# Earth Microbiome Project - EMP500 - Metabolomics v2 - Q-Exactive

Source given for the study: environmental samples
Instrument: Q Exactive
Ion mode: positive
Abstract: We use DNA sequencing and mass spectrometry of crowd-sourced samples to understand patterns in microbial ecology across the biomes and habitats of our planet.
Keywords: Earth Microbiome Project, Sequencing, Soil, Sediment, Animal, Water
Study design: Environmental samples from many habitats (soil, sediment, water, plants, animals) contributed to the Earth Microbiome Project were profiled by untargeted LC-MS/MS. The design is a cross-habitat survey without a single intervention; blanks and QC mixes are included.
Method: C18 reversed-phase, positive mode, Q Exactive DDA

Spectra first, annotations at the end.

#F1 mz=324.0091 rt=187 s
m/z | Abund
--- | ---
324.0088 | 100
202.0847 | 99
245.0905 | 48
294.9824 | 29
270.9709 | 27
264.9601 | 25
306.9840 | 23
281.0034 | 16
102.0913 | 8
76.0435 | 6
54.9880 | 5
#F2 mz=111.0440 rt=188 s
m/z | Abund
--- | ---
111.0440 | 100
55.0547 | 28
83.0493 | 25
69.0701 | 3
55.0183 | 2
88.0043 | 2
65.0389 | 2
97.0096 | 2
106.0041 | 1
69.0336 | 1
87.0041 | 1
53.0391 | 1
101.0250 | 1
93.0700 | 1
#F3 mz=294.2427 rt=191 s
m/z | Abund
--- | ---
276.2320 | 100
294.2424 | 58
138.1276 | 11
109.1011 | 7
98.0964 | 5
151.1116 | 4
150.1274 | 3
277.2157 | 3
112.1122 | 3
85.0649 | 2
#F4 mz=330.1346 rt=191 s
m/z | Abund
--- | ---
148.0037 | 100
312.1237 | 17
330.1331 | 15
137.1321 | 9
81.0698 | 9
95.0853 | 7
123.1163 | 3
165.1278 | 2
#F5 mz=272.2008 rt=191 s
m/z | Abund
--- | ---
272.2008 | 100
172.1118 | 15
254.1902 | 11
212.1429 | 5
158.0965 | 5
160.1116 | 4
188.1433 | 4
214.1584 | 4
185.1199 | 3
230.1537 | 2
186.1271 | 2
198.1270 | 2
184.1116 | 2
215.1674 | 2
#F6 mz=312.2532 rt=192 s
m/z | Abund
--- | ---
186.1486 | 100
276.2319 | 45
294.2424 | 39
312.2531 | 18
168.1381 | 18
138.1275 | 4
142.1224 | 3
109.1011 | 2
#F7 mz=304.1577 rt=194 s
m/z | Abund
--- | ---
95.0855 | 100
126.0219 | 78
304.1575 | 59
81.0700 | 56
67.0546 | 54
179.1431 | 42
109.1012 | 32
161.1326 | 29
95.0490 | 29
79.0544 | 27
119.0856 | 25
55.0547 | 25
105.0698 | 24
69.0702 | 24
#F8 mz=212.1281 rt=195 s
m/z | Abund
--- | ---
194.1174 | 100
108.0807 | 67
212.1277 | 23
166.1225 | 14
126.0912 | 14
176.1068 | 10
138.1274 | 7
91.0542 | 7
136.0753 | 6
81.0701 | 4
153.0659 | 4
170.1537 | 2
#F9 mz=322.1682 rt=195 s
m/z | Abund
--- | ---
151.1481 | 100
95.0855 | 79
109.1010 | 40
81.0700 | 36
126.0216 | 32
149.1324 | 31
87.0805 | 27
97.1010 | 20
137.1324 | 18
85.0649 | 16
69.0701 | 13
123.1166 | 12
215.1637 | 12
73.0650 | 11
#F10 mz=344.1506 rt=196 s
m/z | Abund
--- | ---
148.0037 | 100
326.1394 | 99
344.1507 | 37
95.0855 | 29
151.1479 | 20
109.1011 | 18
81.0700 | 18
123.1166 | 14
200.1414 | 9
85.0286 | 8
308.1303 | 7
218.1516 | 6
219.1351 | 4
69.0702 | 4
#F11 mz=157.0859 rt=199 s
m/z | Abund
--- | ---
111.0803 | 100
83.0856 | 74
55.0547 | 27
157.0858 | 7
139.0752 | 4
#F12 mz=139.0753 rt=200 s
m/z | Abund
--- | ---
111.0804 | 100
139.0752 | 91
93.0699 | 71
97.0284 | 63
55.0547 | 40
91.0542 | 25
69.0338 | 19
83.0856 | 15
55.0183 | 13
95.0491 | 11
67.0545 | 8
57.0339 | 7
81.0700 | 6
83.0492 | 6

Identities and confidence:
F1 (324.0091): Ion C11H11BrN5O2+, likely [M+H]+ of C11H10BrN5O2; structure open. Class: Pyrroloazepines.
Ranked candidates for C11H10BrN5O2 [M+H]+: 10Z-Hymenialdisine, NC1=NC(=O)C(=C2CCNC(=O)c3[nH]c(Br)cc32)N1: 0.30; Nc1nc(O)c(C2=CCNC(=O)c3[nH]cc(Br)c32)[nH]1: 0.19; other: 0.51
F2 (111.0440): Ion C6H7O2+, likely [M+H]+ of C6H6O2; structure open.
Ranked candidates for C6H6O2 [M+H]+: 2-Furanacetaldehyde, O=CCc1ccco1: 0.22; Hydroquinone, Oc1ccc(O)cc1: 0.05; Resorcinol, Oc1cccc(O)c1: 0.04; 2-(furan-3-yl)acetaldehyde, O=CCc1ccoc1: 0.03; other: 0.66
F3 (294.2427): Composition C18H32NO2+; not identified further.
F4 (330.1346): Ion C13H25NNaO5S+, likely [M+Na]+ of C13H25NO5S; structure open.
F5 (272.2008): Ion C18H26NO+, likely [M+H]+ of C18H25NO; structure open.
F6 (312.2532): Ion C18H34NO3+, likely [M+H]+ of C18H33NO3; structure open.
F7 (304.1577): Level 3: related to FA 11:1 amide of taurine, with +C (+12.0000 Da). Likely C14H25NO4S, observed as [M+H]+. The formula is firmer than the structure.
F8 (212.1281): Composition C11H18NO3+; not identified further.
F9 (322.1682): Formula only (level 4): C14H27NO5S, [M+H]+.
F10 (344.1506): Ion C14H27NNaO5S+, likely [M+Na]+ of C14H27NO5S; structure open.
F11 (157.0859): Composition C8H13O3+; not identified further.
F12 (139.0753): Composition C8H11O2+; not identified further.
